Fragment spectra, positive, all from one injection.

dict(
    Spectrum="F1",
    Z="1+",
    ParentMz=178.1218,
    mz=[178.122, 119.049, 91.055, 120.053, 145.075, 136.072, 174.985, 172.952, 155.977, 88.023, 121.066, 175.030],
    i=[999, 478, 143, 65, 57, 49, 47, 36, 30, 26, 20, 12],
    ann=["precursor", "C8H7O+ (C3H9N lost)", "C7H7+ (C4H9NO lost)", "", "", "", "", "", "", "", "C8H9O+ (C3H7N lost)", ""]
)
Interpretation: Composition C11H16NO+; not identified further. Confidence 1.00. Observed at 3.0 min.

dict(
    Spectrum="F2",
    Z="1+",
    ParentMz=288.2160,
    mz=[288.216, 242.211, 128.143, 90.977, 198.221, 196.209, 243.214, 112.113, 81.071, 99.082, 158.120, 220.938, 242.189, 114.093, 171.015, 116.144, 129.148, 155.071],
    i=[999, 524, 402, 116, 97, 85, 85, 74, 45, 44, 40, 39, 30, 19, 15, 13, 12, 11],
    ann=["precursor", "C14H28NO2+ (CH2O2 lost)", "C8H18N+ (C7H12O4 lost)", "", "C13H28N+ (C2H2O4 lost)", "", "", "C7H14N+ (C8H16O4 lost)", "C6H9+", "C6H11O+ (C9H19NO3 lost)", "C8H16NO2+ (C7H14O2 lost)", "", "", "", "", "", "", ""]
)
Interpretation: Composition C15H30NO4+; not identified further. Likely class: Carboxylic acids and derivatives. Confidence 1.00. Observed at 3.1 min.

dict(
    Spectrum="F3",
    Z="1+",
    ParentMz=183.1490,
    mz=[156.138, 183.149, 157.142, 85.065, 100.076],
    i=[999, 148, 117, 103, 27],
    ann=["C9H18NO+ (HCN lost)", "precursor", "", "C5H9O+ (C5H10N2 lost)", ""]
)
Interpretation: Likely formula C10H18N2O ([M+H]+, ion C10H19N2O+). Confidence 0.98. Observed at 3.1 min.

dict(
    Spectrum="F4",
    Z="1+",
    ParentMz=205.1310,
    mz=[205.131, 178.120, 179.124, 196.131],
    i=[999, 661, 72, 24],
    ann=["precursor", "C9H17NNaO+ (HCN lost)", "", ""]
)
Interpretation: Composition C10H18N2NaO+; not identified further. Confidence 0.94. Observed at 3.1 min.

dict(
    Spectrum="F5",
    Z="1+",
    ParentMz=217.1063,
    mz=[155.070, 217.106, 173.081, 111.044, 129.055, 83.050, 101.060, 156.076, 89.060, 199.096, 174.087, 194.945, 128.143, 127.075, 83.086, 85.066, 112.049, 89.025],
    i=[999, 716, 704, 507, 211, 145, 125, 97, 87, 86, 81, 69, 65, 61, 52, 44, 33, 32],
    ann=["C8H11O3+ (C2H6O2 lost)", "precursor", "C8H13O4+ (C2H4O lost)", "C6H7O2+ (C4H10O3 lost)", "C6H9O3+ (C4H8O2 lost)", "C5H7O+ (C5H10O4 lost)", "C5H9O2+ (C5H8O3 lost)", "", "C4H9O2+ (C6H8O3 lost)", "C10H15O4+ (H2O lost)", "", "", "", "C7H11O2+ (C3H6O3 lost)", "C6H11+ (C4H6O5 lost)", "C5H9O+ (C5H8O4 lost)", "", ""]
)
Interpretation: Composition C10H17O5+; not identified further. Confidence 0.99. Observed at 3.1 min.

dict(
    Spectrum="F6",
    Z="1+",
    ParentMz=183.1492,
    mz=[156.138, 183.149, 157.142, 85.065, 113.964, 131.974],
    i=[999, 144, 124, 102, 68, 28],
    ann=["C9H18NO+ (HCN lost)", "precursor", "", "C5H9O+ (C5H10N2 lost)", "", ""]
)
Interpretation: Likely formula C10H18N2O ([M+H]+, ion C10H19N2O+). Confidence 0.97. Observed at 3.1 min.

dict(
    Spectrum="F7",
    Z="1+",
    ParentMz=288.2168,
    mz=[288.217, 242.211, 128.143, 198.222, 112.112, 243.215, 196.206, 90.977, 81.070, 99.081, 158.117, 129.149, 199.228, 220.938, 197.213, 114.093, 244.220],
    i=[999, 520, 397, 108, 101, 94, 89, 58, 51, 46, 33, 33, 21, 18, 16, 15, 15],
    ann=["precursor", "C14H28NO2+ (CH2O2 lost)", "C8H18N+ (C7H12O4 lost)", "C13H28N+ (C2H2O4 lost)", "C7H14N+ (C8H16O4 lost)", "", "C13H26N+ (C2H4O4 lost)", "", "C6H9+", "C6H11O+ (C9H19NO3 lost)", "C8H16NO2+ (C7H14O2 lost)", "", "", "", "", "", ""]
)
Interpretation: Composition C15H30NO4+; not identified further. Likely class: Carboxylic acids and derivatives. Confidence 1.00. Observed at 3.1 min.

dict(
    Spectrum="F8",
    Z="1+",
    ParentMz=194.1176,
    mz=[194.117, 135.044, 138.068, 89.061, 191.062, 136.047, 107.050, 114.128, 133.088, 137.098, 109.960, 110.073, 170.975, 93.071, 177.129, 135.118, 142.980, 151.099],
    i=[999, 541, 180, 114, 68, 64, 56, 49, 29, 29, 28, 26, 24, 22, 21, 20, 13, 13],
    ann=["precursor", "C8H7O2+ (C3H9N lost)", "", "", "", "", "C7H7O+ (C4H9NO lost)", "", "", "C9H13O+ (C2H3NO lost)", "", "", "", "C7H9+ (C4H7NO2 lost)", "", "", "", ""]
)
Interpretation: Composition C11H16NO2+; not identified further. Confidence 0.99. Observed at 3.2 min.

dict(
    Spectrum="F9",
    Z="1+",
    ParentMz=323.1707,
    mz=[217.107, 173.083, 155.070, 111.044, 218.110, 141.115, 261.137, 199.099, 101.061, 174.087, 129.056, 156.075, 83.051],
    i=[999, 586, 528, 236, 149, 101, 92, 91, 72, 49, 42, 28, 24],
    ann=["C10H17O5+ (C4H10O3 lost)", "", "C8H11O3+ (C6H16O5 lost)", "C6H7O2+", "", "", "", "", "C5H9O2+", "", "C6H9O3+ (C8H18O5 lost)", "", ""]
)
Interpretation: Composition C14H27O8+; not identified further. Likely class: Fatty Acyls. Confidence 0.98. Observed at 3.2 min.

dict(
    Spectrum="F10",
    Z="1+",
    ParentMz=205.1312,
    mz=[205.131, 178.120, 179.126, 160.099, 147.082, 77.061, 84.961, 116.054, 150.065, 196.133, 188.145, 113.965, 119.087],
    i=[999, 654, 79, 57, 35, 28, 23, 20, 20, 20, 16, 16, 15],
    ann=["precursor", "C9H17NNaO+ (HCN lost)", "", "", "", "", "", "", "", "", "", "", ""]
)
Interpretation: Composition C10H18N2NaO+; not identified further. Confidence 0.94. Observed at 3.2 min.

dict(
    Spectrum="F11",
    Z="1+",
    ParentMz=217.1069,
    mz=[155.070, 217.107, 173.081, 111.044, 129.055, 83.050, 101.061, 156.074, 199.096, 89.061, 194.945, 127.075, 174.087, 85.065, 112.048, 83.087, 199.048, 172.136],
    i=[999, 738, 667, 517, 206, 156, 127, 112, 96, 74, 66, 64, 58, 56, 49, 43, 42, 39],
    ann=["C8H11O3+ (C2H6O2 lost)", "precursor", "C8H13O4+ (C2H4O lost)", "C6H7O2+ (C4H10O3 lost)", "C6H9O3+ (C4H8O2 lost)", "C5H7O+ (C5H10O4 lost)", "C5H9O2+ (C5H8O3 lost)", "", "C10H15O4+ (H2O lost)", "C4H9O2+ (C6H8O3 lost)", "", "C7H11O2+ (C3H6O3 lost)", "", "C5H9O+ (C5H8O4 lost)", "", "C6H11+ (C4H6O5 lost)", "", ""]
)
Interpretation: Composition C10H17O5+; not identified further. Confidence 0.99. Observed at 3.2 min.

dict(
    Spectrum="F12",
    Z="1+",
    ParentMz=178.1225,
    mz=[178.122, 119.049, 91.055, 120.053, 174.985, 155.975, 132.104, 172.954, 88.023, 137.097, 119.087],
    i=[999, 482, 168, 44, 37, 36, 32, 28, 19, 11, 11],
    ann=["precursor", "C8H7O+ (C3H9N lost)", "C7H7+ (C4H9NO lost)", "", "", "", "", "", "", "", ""]
)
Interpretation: Composition C11H16NO+; not identified further. Confidence 1.00. Observed at 3.2 min.

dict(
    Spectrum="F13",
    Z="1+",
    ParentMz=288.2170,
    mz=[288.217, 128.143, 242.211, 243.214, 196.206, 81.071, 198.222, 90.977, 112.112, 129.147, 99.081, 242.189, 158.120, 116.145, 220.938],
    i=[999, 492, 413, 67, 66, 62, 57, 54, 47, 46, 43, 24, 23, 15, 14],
    ann=["precursor", "C8H18N+ (C7H12O4 lost)", "C14H28NO2+ (CH2O2 lost)", "", "C13H26N+ (C2H4O4 lost)", "C6H9+", "C13H28N+ (C2H2O4 lost)", "", "C7H14N+ (C8H16O4 lost)", "", "C6H11O+ (C9H19NO3 lost)", "", "", "", ""]
)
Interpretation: Composition C15H30NO4+; not identified further. Likely class: Carboxylic acids and derivatives. Confidence 1.00. Observed at 3.2 min.

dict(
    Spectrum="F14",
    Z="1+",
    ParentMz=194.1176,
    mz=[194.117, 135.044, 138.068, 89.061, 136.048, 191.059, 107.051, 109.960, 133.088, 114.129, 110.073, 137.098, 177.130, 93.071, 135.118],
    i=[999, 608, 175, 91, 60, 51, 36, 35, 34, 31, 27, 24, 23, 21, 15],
    ann=["precursor", "C8H7O2+ (C3H9N lost)", "", "", "", "", "C7H7O+ (C4H9NO lost)", "", "", "", "", "C9H13O+ (C2H3NO lost)", "", "", ""]
)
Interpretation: Composition C11H16NO2+; not identified further. Confidence 0.99. Observed at 3.2 min.

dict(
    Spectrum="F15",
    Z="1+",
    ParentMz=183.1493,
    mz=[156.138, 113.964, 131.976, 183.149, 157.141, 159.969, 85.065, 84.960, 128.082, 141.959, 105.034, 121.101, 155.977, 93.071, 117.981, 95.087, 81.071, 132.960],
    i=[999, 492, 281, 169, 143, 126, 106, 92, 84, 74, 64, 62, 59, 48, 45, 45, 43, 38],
    ann=["C9H18NO+ (HCN lost)", "", "", "precursor", "", "", "C5H9O+ (C5H10N2 lost)", "", "", "", "", "C9H13+ (CH6N2O lost)", "", "C7H9+ (C3H10N2O lost)", "", "C7H11+ (C3H8N2O lost)", "C6H9+ (C4H10N2O lost)", ""]
)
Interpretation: Likely formula C10H18N2O ([M+H]+, ion C10H19N2O+). Confidence 0.90. Observed at 3.3 min.

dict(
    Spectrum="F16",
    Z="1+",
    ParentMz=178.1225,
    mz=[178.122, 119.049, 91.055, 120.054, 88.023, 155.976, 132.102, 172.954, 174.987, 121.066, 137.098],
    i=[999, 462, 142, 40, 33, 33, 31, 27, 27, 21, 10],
    ann=["precursor", "C8H7O+ (C3H9N lost)", "C7H7+ (C4H9NO lost)", "", "", "", "", "", "", "C8H9O+ (C3H7N lost)", ""]
)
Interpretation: Composition C11H16NO+; not identified further. Confidence 1.00. Observed at 3.3 min.

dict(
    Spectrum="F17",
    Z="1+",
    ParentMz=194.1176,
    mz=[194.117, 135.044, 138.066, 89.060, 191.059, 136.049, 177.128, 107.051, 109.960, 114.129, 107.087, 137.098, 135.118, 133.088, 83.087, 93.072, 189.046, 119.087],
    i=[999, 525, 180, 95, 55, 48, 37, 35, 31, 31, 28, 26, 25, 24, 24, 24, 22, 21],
    ann=["precursor", "C8H7O2+ (C3H9N lost)", "", "", "", "", "", "C7H7O+ (C4H9NO lost)", "", "", "C8H11+ (C3H5NO2 lost)", "C9H13O+ (C2H3NO lost)", "C10H15+ (CHNO2 lost)", "", "C6H11+ (C5H5NO2 lost)", "C7H9+ (C4H7NO2 lost)", "", ""]
)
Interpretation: Composition C11H16NO2+; not identified further. Confidence 0.99. Observed at 3.3 min.

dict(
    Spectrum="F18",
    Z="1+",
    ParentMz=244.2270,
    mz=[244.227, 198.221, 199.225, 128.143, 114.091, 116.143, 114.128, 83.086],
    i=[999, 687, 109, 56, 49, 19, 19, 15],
    ann=["precursor", "C13H28N+ (CH2O2 lost)", "", "C8H18N+ (C6H12O2 lost)", "C6H12NO+ (C8H18O lost)", "", "", ""]
)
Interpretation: Likely formula C14H29NO2 ([M+H]+, ion C14H30NO2+). Likely class: Carboxylic acids and derivatives. Confidence 0.99. Observed at 3.3 min.

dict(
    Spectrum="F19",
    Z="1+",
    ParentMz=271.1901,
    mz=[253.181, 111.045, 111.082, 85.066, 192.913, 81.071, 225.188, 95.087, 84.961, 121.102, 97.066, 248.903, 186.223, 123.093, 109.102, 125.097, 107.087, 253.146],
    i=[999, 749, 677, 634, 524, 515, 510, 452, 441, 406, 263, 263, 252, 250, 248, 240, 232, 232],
    ann=["C15H25O3+ (H2O lost)", "C6H7O2+ (C9H20O2 lost)", "C7H11O+ (C8H16O3 lost)", "C5H9O+ (C10H18O3 lost)", "", "C6H9+ (C9H18O4 lost)", "", "C7H11+ (C8H16O4 lost)", "", "C9H13+ (C6H14O4 lost)", "C6H9O+ (C9H18O3 lost)", "", "", "", "C8H13+ (C7H14O4 lost)", "C8H13O+ (C7H14O3 lost)", "C8H11+ (C7H16O4 lost)", ""]
)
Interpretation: Likely formula C15H26O4 ([M+H]+, ion C15H27O4+). Confidence 0.81. Observed at 3.4 min.

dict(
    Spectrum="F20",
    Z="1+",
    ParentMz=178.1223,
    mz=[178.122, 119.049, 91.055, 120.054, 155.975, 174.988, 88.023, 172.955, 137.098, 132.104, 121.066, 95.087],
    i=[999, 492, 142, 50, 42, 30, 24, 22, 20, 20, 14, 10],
    ann=["precursor", "C8H7O+ (C3H9N lost)", "C7H7+ (C4H9NO lost)", "", "", "", "", "", "C9H13O+ (C2H3N lost)", "", "", ""]
)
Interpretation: Composition C11H16NO+; not identified further. Confidence 1.00. Observed at 3.4 min.

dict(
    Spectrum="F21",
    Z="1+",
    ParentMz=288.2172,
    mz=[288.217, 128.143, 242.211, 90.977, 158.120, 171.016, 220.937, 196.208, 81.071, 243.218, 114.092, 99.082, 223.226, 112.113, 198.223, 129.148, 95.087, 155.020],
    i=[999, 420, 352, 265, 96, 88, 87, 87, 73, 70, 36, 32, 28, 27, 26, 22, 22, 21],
    ann=["precursor", "C8H18N+ (C7H12O4 lost)", "C14H28NO2+ (CH2O2 lost)", "", "", "", "", "C13H26N+ (C2H4O4 lost)", "C6H9+", "", "C6H12NO+ (C9H18O3 lost)", "C6H11O+ (C9H19NO3 lost)", "", "C7H14N+ (C8H16O4 lost)", "C13H28N+ (C2H2O4 lost)", "", "C7H11+ (C8H19NO4 lost)", ""]
)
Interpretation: Composition C15H30NO4+; not identified further. Likely class: Carboxylic acids and derivatives. Confidence 1.00. Observed at 3.4 min.

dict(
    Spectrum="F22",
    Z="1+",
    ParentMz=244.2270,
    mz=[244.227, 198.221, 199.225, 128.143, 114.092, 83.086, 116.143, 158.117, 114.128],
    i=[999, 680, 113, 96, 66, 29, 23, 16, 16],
    ann=["precursor", "C13H28N+ (CH2O2 lost)", "", "C8H18N+ (C6H12O2 lost)", "C6H12NO+ (C8H18O lost)", "C6H11+ (C8H19NO2 lost)", "", "", ""]
)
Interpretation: Likely formula C14H29NO2 ([M+H]+, ion C14H30NO2+). Confidence 0.99. Observed at 3.4 min.

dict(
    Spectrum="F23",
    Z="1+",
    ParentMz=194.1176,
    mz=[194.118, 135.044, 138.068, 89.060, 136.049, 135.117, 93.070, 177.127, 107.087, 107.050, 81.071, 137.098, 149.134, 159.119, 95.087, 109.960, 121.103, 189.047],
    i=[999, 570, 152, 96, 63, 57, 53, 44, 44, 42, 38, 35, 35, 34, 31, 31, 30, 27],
    ann=["precursor", "C8H7O2+ (C3H9N lost)", "", "", "", "C10H15+ (CHNO2 lost)", "C7H9+ (C4H7NO2 lost)", "", "C8H11+ (C3H5NO2 lost)", "C7H7O+ (C4H9NO lost)", "C6H9+ (C5H7NO2 lost)", "C9H13O+ (C2H3NO lost)", "", "", "C7H11+ (C4H5NO2 lost)", "", "C9H13+ (C2H3NO2 lost)", ""]
)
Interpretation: Composition C11H16NO2+; not identified further. Confidence 0.99. Observed at 3.4 min.

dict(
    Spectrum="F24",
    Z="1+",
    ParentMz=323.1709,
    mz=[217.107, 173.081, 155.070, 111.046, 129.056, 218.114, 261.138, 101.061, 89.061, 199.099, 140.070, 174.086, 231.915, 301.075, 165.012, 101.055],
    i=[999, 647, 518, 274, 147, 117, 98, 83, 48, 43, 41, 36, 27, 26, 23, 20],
    ann=["C10H17O5+ (C4H10O3 lost)", "C8H13O4+ (C6H14O4 lost)", "C8H11O3+ (C6H16O5 lost)", "C6H7O2+", "C6H9O3+ (C8H18O5 lost)", "", "", "C5H9O2+", "C4H9O2+", "", "", "", "", "", "", ""]
)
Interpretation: Composition C14H27O8+; not identified further. Confidence 0.98. Observed at 3.5 min.

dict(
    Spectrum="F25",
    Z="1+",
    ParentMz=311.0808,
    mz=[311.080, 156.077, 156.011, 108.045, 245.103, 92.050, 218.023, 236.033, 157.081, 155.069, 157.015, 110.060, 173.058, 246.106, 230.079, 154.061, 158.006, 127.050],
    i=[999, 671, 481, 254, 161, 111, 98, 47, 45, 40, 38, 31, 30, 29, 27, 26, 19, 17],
    ann=["precursor", "C6H10N3O2+ (C6H5NO2S lost)", "C6H6NO2S+ (C6H9N3O2 lost)", "C6H6NO+", "C12H13N4O2+ (H2O2S lost)", "C6H6N+", "C6H8N3O4S+ (C6H7N lost)", "", "", "", "", "C6H8NO+", "", "", "", "C6H8N3O2+ (C6H7NO2S lost)", "", "C5H7N2O2+ (C7H8N2O2S lost)"]
)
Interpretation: Putatively Sulfadimethoxine (C12H14N4O4S, [M+H]+): COc1cc(NS(=O)(=O)c2ccc(N)cc2)nc(OC)n1 The isomer Sulfadoxine (COc1ncnc(NS(=O)(=O)c2ccc(N)cc2)c1OC) fits about as well. Observed at 3.5 min.

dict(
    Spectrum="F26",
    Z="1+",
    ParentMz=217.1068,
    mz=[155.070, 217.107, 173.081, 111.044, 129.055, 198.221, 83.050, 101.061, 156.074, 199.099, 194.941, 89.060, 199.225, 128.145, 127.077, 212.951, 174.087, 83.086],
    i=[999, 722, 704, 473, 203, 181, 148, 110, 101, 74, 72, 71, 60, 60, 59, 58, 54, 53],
    ann=["C8H11O3+ (C2H6O2 lost)", "precursor", "C8H13O4+ (C2H4O lost)", "C6H7O2+ (C4H10O3 lost)", "C6H9O3+ (C4H8O2 lost)", "", "C5H7O+ (C5H10O4 lost)", "C5H9O2+ (C5H8O3 lost)", "", "", "", "C4H9O2+ (C6H8O3 lost)", "", "", "C7H11O2+ (C3H6O3 lost)", "", "", "C6H11+ (C4H6O5 lost)"]
)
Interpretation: Composition C10H17O5+; not identified further. Confidence 0.99. Observed at 3.5 min.

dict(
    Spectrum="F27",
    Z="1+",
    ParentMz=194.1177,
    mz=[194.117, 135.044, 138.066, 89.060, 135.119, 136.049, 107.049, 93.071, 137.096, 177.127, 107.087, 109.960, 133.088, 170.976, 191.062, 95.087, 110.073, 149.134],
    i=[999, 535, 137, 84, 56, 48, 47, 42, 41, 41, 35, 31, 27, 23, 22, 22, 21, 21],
    ann=["precursor", "C8H7O2+ (C3H9N lost)", "", "", "C10H15+ (CHNO2 lost)", "", "C7H7O+ (C4H9NO lost)", "C7H9+ (C4H7NO2 lost)", "C9H13O+ (C2H3NO lost)", "", "C8H11+ (C3H5NO2 lost)", "", "", "", "", "C7H11+ (C4H5NO2 lost)", "", ""]
)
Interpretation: Composition C11H16NO2+; not identified further. Confidence 0.99. Observed at 3.5 min.

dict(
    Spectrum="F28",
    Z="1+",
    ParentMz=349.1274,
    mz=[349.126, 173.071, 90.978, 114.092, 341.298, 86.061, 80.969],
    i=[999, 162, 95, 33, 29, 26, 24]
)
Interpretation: Unassigned. Observed at 3.5 min.

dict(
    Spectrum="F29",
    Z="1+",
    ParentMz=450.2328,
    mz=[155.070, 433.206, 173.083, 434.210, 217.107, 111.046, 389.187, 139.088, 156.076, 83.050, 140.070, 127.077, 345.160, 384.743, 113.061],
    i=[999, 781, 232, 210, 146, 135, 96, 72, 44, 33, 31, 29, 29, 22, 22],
    ann=["C8H11O3+", "C20H33O10+ (NH3 lost)", "", "", "C10H17O5+", "C6H7O2+", "", "", "", "", "", "", "", "", ""]
)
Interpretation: Composition C20H36NO10+; not identified further. Likely class: Carboxylic acids and derivatives. Confidence 0.99. Observed at 3.6 min.

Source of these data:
Source: Homo sapiens
Instrument: Q Exactive
Study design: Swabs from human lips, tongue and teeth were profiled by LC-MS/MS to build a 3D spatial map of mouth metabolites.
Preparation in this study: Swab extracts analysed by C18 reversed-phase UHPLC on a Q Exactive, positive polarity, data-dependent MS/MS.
Method: C18 RP-UHPLC, Q Exactive, positive mode
Material: mouth swab
Study: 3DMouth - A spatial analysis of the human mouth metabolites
